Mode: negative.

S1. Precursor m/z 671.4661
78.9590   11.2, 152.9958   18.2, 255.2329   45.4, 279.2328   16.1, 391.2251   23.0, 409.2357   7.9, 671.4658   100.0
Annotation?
[M-H]- of PA 16:0_18:2, C37H69O8P (rule-based lipid annotation).
Annotated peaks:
671.4658 C37H68O8P- precursor
409.2357 C19H38O7P-
391.2251 C19H36O6P-
279.2328 C18H31O2-
255.2329 C16H31O2-
152.9958 C3H6O5P-
78.9590 O3P-

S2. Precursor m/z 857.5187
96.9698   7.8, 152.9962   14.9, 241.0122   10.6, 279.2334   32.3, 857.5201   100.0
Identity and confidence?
[M-H]- of PI 36:4, C45H79O13P.
Annotated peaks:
857.5201 C45H78O13P- precursor
279.2334 C18H31O2-
241.0122 C6H10O8P-
152.9962 C3H6O5P-
96.9698 H2O4P-

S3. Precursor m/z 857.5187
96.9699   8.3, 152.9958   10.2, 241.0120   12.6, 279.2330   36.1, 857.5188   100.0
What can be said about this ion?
[M-H]- of PI 36:4, C45H79O13P.
Annotated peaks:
857.5188 C45H78O13P- precursor
279.2330 C18H31O2-
241.0120 C6H10O8P-
152.9958 C3H6O5P-
96.9699 H2O4P-
